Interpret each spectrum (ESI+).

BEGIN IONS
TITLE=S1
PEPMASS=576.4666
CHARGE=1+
55.019 30
57.071 256 C4H9+
69.071 47 C5H9+
71.087 260 C5H11+
73.029 216 C3H5O2+
77.006 62 C2H5OS+
83.086 28
85.102 157 C6H13+
97.102 63 C7H13+
105.001 999 C3H5O2S+
111.117 48 C8H15+
123.011 60 C3H7O3S+
273.189 56 C15H29O2S+
291.199 34
345.210 90
531.409 394 C30H59O5S+ (C2H7N lost)
END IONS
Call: Likely formula C32H62O5S ([M+NH4]+, ion C32H66NO5S+). (p = 0.91). Retention 7.6 min.
Candidates for C32H62O5S [M+NH4]+, with the chance of each: CCCCCCCCCCCCCCOC(=O)CCS(=O)CCC(=O)OCCCCCCCCCCCC (in silico): 20%; other: 80%

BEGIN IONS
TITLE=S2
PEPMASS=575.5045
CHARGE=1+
55.055 68 C4H7+
57.071 236 C4H9+
67.055 258 C5H7+
69.071 108 C5H9+
71.087 155 C5H11+
79.055 37 C6H7+
81.071 351 C6H9+
83.086 96 C6H11+
85.102 90 C6H13+
91.055 39 C7H7+
93.071 73 C7H9+
95.086 376 C7H11+
97.102 70 C7H13+
107.086 34 C8H11+
109.102 157 C8H13+
123.117 34 C9H15+
313.275 70 C19H37O3+
575.505 999 C37H67O4+ precursor
END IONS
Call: Likely formula C37H68O5 ([M+H-H2O]+, ion C37H67O4+). (p = 0.93). Retention 7.8 min.

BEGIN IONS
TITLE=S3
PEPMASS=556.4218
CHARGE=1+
57.071 200 C4H9+
71.087 203 C5H11+
79.055 99 C6H7+
81.071 142 C6H9+
83.086 135 C6H11+
85.102 160 C6H13+
93.071 143 C7H9+
95.086 324 C7H11+
107.086 137 C8H11+
109.102 80 C8H13+
135.117 404 C10H15+
145.102 197 C11H13+
163.112 545 C11H15O+
181.123 114 C11H17O2+
227.128 679 C12H19O4+
283.155 342 C15H23O5+
313.274 852 C19H37O3+
521.385 999 C31H53O6+ (H2O + NH3 lost)
END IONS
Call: Likely formula C31H54O7 ([M+NH4]+, ion C31H58NO7+). (p = 0.99). Retention 6.8 min.

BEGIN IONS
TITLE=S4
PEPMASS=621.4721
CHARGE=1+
57.034 144 C3H5O+
57.071 231 C4H9+
67.055 394 C5H7+
81.071 315 C6H9+
93.071 255 C7H9+
95.050 592 C6H7O+
95.086 233 C7H11+
109.065 784 C7H9O+
113.060 430 C6H9O2+
131.086 282 C10H11+
135.080 466 C9H11O+
273.185 470 C18H25O2+
291.195 695
313.274 631 C19H37O3+
377.863 140
377.904 147
585.444 234
603.464 999 C37H63O6+ (H2O lost)
END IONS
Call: Composition C37H65O7+; not identified further. (p = 0.98). Retention 7.1 min.

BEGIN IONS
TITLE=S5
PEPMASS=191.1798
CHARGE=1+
67.055 40 C5H7+
69.071 165 C5H9+
81.071 76 C6H9+
83.086 64 C6H11+
93.071 184 C7H9+ (C7H14 lost)
95.086 417 C7H11+ (C7H12 lost)
97.102 71 C7H13+ (C7H10 lost)
105.071 48 C8H9+ (C6H14 lost)
107.086 252 C8H11+ (C6H12 lost)
109.102 194 C8H13+ (C6H10 lost)
121.102 515
123.118 36 C9H15+ (C5H8 lost)
135.117 387 C10H15+ (C4H8 lost)
149.133 78 C11H17+ (C3H6 lost)
191.180 999 C14H23+ precursor
END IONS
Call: Composition C14H23+; not identified further. (p = 1.00). Retention 7.4 min.

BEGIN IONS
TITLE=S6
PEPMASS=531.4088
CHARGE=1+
55.019 30
57.071 280
58.996 27
69.071 53
71.087 246 C5H11+
73.029 238 C3H5O2+
77.007 87 C2H5OS+
83.086 32 C6H11+
85.102 156 C6H13+
97.102 66 C7H13+
105.001 999 C3H5O2S+
111.117 50 C8H15+
123.012 64 C3H7O3S+
273.189 60 C15H29O2S+
291.199 46 C15H31O3S+
345.210 105 C18H33O4S+
531.409 143 C30H59O5S+ precursor
END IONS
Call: [M+H]+ of C30H58O5S; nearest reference S(CCC(=O)OCCCCCCCCCCCC)CCC(=O)OCCCCCCC(O)CCCCC, or a close isomer. Chain, branch and double-bond positions are not determined. May be an in-source fragment of S1. Retention 7.5 min.

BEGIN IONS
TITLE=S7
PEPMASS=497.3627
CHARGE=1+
67.055 74 C5H7+
71.050 142 C4H7O+
81.071 157 C6H9+
85.065 125 C5H9O+
95.050 96 C6H7O+
95.086 328 C7H11+
107.086 124 C8H11+
109.102 126 C8H13+
113.060 815 C6H9O2+
119.086 161 C9H11+
121.101 179
133.102 73
161.133 73 C12H17+
325.288 140
377.858 82
377.897 74
437.342 999 C30H45O2+ (C2H4O2 lost)
497.366 224 C32H49O4+ precursor
END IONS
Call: Composition C32H49O4+; not identified further. (p = 1.00). Retention 6.7 min.

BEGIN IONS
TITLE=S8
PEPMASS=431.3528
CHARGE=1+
57.071 203 C4H9+
69.071 72 C5H9+
71.087 185 C5H11+
81.071 83 C6H9+
83.086 66 C6H11+
85.102 91 C6H13+
95.086 71 C7H11+
137.060 89 C8H9O2+
151.076 341 C9H11O2+
165.055 103 C9H9O3+
165.091 117 C10H13O2+
167.071 929 C9H11O3+
179.070 78 C10H11O3+
189.091 64 C12H13O2+
193.087 103 C11H13O3+
203.107 71 C13H15O2+
207.102 146 C12H15O3+
431.353 999 C28H47O3+ precursor
END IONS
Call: Composition C28H47O3+; not identified further. (p = 0.99). Retention 7.6 min.

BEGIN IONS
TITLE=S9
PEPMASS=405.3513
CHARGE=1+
69.071 63 C5H9+
81.071 58 C6H9+
95.086 188 C7H11+
107.086 99 C8H11+
109.102 113 C8H13+
119.086 101 C9H11+
121.102 118
123.117 73 C9H15+
133.101 102
135.117 67 C10H15+
145.101 64 C11H13+
147.117 59 C11H15+
159.117 64 C12H15+
161.133 248 C12H17+
189.164 109 C14H21+
201.164 65 C15H21+
267.211 71 C20H27+
405.352 999 C30H45+ precursor
END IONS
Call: Composition C30H45+; not identified further. (p = 0.98). Retention 7.3 min.

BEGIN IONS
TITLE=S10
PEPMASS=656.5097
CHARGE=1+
57.034 270 C3H5O+
57.071 490 C4H9+
67.055 399 C5H7+
69.071 244 C5H9+
71.086 348 C5H11+
79.055 310 C6H7+
81.071 450 C6H9+
91.055 279 C7H7+
93.071 340 C7H9+
95.086 526 C7H11+
105.071 274 C8H9+
109.102 311 C8H13+
119.086 340 C9H11+
131.086 265 C10H11+
145.101 246 C11H13+
313.274 999 C19H37O3+
479.373 283 C29H51O5+
587.469 367
END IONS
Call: Likely formula C37H66O8 ([M+NH4]+, ion C37H70NO8+). Class: Fatty Acyls. (p = 0.96). Retention 6.9 min.
Candidates for C37H66O8 [M+NH4]+, with the chance of each: CCCCCCCCCCCCCCCC(=O)OCC(O)COC(=O)CC=CCC1C(O)CC(O)C1C=CC(O)CCCCC: 8%; Bullatalicin, CCCCCCCCCCC(O)C1CCC(C(O)CCC(O)C2CCC(CCCCCCCC(O)CC3=CC(C)OC3=O)O2)O1: 4%; other: 88%

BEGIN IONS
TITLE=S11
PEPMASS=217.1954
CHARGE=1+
69.071 187 C5H9+
81.071 108 C6H9+
83.087 35 C6H11+
93.071 132 C7H9+
95.086 350 C7H11+
105.071 152 C8H9+
107.087 314 C8H11+
109.102 262 C8H13+
111.118 36 C8H15+
119.086 185 C9H11+ (C7H14 lost)
121.102 320
123.117 130 C9H15+ (C7H10 lost)
133.102 161
147.118 229 C11H15+ (C5H10 lost)
161.133 336 C12H17+ (C4H8 lost)
175.150 70 C13H19+ (C3H6 lost)
191.940 34
217.196 999 C16H25+ precursor
END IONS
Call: Composition C16H25+; not identified further. (p = 1.00). Retention 7.5 min.

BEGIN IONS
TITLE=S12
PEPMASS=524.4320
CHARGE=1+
57.071 561 C4H9+
69.071 177 C5H9+
71.086 454 C5H11+
81.070 193 C6H9+
83.086 232 C6H11+
85.102 283 C6H13+
95.086 151 C7H11+
101.060 180 C5H9O2+
107.086 156 C8H11+
109.102 147 C8H13+
121.102 84
127.075 666 C7H11O2+
129.055 618 C6H9O3+
135.117 168 C10H15+
149.133 80 C11H17+
163.148 146 C12H19+
191.179 79 C14H23+
479.373 999 C29H51O5+ (C2H7N lost)
END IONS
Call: Ion formula probably C31H58NO5+. (p = 0.54). Retention 7.1 min.

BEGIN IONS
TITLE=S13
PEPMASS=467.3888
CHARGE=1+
81.071 404 C6H9+
93.071 316 C7H9+
95.086 999 C7H11+
107.086 664 C8H11+
109.102 903 C8H13+
119.086 448 C9H11+
121.102 634
123.117 452 C9H15+
133.102 464
135.117 534 C10H15+
147.117 420 C11H15+
161.133 360 C12H17+
177.164 318 C13H21+
189.164 697 C14H21+
191.180 500 C14H23+
203.180 354 C15H23+
407.367 904 C30H47+ (C2H4O2 lost)
467.388 902 C32H51O2+ precursor
END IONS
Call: Composition C32H51O2+; not identified further. (p = 1.00). Retention 7.5 min.

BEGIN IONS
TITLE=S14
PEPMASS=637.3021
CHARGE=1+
421.236 27
431.329 22
440.207 23
458.243 28
459.219 87
472.228 46 C33H30NO2+
473.234 139
485.236 102
503.241 37
531.240 107 C33H31N4O3+
549.288 31
559.272 918 C35H35N4O3+ (C2H6O3 lost)
587.268 185 C36H35N4O4+ (CH6O2 lost)
619.293 614 C37H39N4O5+ (H2O lost)
637.304 999 C37H41N4O6+ precursor
END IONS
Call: Likely formula C37H40N4O6 ([M+H]+, ion C37H41N4O6+). (p = 0.96). Retention 6.7 min.

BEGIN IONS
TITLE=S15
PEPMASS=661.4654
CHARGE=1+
138.029 62
198.050 19
207.100 36 C10H16NaO3+
211.059 79 C8H12NaO5+
223.130 18 C11H20NaO3+
313.274 36 C19H37O3+
349.200 61 C18H30NaO5+
407.276 101
507.366 55 C28H52NaO6+
519.366 238 C29H52NaO6+
557.420 33
573.414 108 C33H58NaO6+ (C4H8O2 lost)
574.420 190 C33H59NaO6+•
591.429 18 C35H59O7+ (C2H7NaO lost)
615.423 174 C35H60NaO7+ (C2H6O lost)
643.455 163 C37H64NaO7+ (H2O lost)
644.456 30
661.465 999 C37H66NaO8+ precursor
END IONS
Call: Likely formula C37H66O8 ([M+Na]+, ion C37H66NaO8+). (p = 0.91). Retention 6.9 min.
Candidates for C37H66O8 [M+Na]+, with the chance of each: CCCCCCCCCCCCCCCC(=O)OCC(O)COC(=O)CC=CCC1C(O)CC(O)C1C=CC(O)CCCCC: 9%; Bullatalicin, CCCCCCCCCCC(O)C1CCC(C(O)CCC(O)C2CCC(CCCCCCCC(O)CC3=CC(C)OC3=O)O2)O1: 7%; CCCCCCCCCCCCCCCC(=O)OC(CO)COC(=O)CC=CCC1C(O)CC(O)C1C=CC(O)CCCCC: 5%; other: 79%

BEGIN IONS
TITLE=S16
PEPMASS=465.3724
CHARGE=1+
81.071 187 C6H9+
95.086 286 C7H11+
107.086 163 C8H11+
109.102 256 C8H13+
119.086 153 C9H11+
121.102 235
123.117 159 C9H15+
133.101 246
147.117 147 C11H15+
159.117 142 C12H15+
161.133 162 C12H17+
189.164 435 C14H21+
199.148 182 C15H19+
213.164 143 C16H21+
241.195 125 C18H25+
337.289 231 C25H37+
405.352 840 C30H45+ (C2H4O2 lost)
465.373 999 C32H49O2+ precursor
END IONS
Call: Composition C32H49O2+; not identified further. (p = 0.99). Retention 7.3 min.

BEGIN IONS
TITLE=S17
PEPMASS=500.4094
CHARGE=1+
81.071 166 C6H9+
95.086 350 C7H11+
107.086 238 C8H11+
109.102 332 C8H13+
121.101 408
133.101 219
159.117 145 C12H15+
161.132 138 C12H17+
189.164 184 C14H21+
191.180 149 C14H23+
199.148 149 C15H19+
217.159 379 C15H21O+
217.195 158
277.180 333 C17H25O3+
405.351 724 C30H45+ (C2H9NO3 lost)
423.362 999 C30H47O+ (C2H7NO2 lost)
465.373 410 C32H49O2+ (H2O + NH3 lost)
500.410 419 C32H54NO3+ precursor
END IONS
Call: Likely formula C32H50O3 ([M+NH4]+, ion C32H54NO3+). (p = 0.92). Retention 7.3 min.

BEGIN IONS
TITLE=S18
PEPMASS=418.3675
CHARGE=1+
57.071 239 C4H9+
69.071 21
71.086 243 C5H11+
81.070 36
85.102 160 C6H13+
93.070 34
111.021 21
121.065 999 C8H9O+
138.091 235 C8H12NO+
138.825 24
268.823 23
377.843 34
377.883 69
418.368 643 C27H48NO2+ precursor
END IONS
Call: Composition C27H48NO2+; not identified further. (p = 1.00). Retention 6.5 min.

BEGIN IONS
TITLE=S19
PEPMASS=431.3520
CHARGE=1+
71.087 146
81.071 282 C6H9+
83.087 137 C6H11+
95.087 353 C7H11+
97.102 151
107.086 233 C8H11+
109.102 143 C8H13+
119.086 138 C9H11+
121.102 199
135.118 157 C10H15+
145.102 183 C11H13+
147.118 194 C11H15+
159.118 229 C12H15+
367.339 488 C27H43+ (CH2O2 + H2O lost)
385.349 459
395.333 264 C28H43O+ (2 H2O lost)
413.342 999 C28H45O2+ (H2O lost)
431.353 437 C28H47O3+ precursor
END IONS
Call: Level 3: related to the [M+H-H2O]+ ion of Deoxycholic acid, CC(CCC(=O)O)C1CCC2C3CCC4CC(O)CCC4(C)C3CC(O)C12C, with +C4H8 (+56.0626 Da). That gives C28H47O3+. The formula is firmer than the structure. Retention 6.7 min.

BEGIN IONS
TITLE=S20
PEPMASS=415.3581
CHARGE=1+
71.087 78 C5H11+
81.071 249 C6H9+
93.070 80 C7H9+
95.086 225 C7H11+
97.102 99 C7H13+
107.086 82 C8H11+
109.102 120 C8H13+
123.117 46 C9H15+
133.102 45
135.117 47 C10H15+
147.117 42 C11H15+
157.102 49 C12H13+
159.118 44 C12H15+
175.112 123 C12H15O+
377.868 46
379.337 95 C28H43+ (2 H2O lost)
397.348 132 C28H45O+ (H2O lost)
415.358 999 C28H47O2+ precursor
END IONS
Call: Likely formula C28H46O2 ([M+H]+, ion C28H47O2+). Class: Steroids and steroid derivatives. (p = 0.84). Retention 7.0 min.
Candidates for C28H46O2 [M+H]+, with the chance of each: 7-Ketocampesterol, CC(C)C(C)CCC(C)C1CCC2C3C(=O)C=C4CC(O)CCC4(C)C3CCC12C: 12%; CC(C)C(C)CCC(C)C1CCC2C3C(C=O)=C4CC(O)CCC4(C)C3CCC12C: 10%; 5a-Campestan-3,6-dion, CC(C)C(C)CCC(C)C1CCC2C3CC(=O)C4CC(=O)CCC4(C)C3CCC12C: 4%; CCC(CCCC1CCC2C3C(=O)C=C4CC(O)CCC4(C)C3CCC12C)C(C)C: 4%; CC(CCCC(C)(C)C)C1CCC2C3C(=O)C=C4CC(O)CCC4(C)C3CCC12C: 3%; other: 67%

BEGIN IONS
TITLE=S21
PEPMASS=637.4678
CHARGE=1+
57.071 212 C4H9+
67.055 230 C5H7+
71.086 205 C5H11+
79.055 154 C6H7+
81.071 348 C6H9+
91.055 205 C7H7+
93.070 156 C7H9+
95.050 257 C6H7O+
95.086 331 C7H11+
105.070 201 C8H9+
107.049 239 C7H7O+
109.065 183 C7H9O+
109.101 134 C8H13+
119.086 132 C9H11+
122.073 145 C8H10O+•
147.080 233 C10H11O+
313.274 477 C19H37O3+
619.458 999 C37H63O7+ (H2O lost)
END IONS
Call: Ion formula probably C37H65O8+. (p = 0.80). Retention 7.1 min.

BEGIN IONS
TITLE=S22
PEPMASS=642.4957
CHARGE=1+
57.071 102 C4H9+
71.087 92 C5H11+
81.071 119 C6H9+
83.087 54 C6H11+
95.086 84 C7H11+
111.045 148 C6H7O2+
135.117 57 C10H15+
137.060 999 C8H9O2+
147.117 61 C11H15+
203.180 81 C15H23+
231.175 171 C16H23O+
249.186 147 C16H25O2+
277.181 683 C17H25O3+
295.191 73 C17H27O4+
313.275 449 C19H37O3+
351.218 107 C20H31O5+
589.448 862 C36H61O6+ (2 H2O + NH3 lost)
607.460 64 C36H63O7+ (H2O + NH3 lost)
END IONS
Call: Likely formula C36H64O8 ([M+NH4]+, ion C36H68NO8+). (p = 0.91). Retention 7.0 min.

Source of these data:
Species: Marsdenia verrucosa
Acquired on: Q Exactive
Sample: extract: ethyl acetate (100%); material: leaves; method: Q Exactive, reverse phase C18, ESI positive
Title: sdiv ecometabolomics toydataset
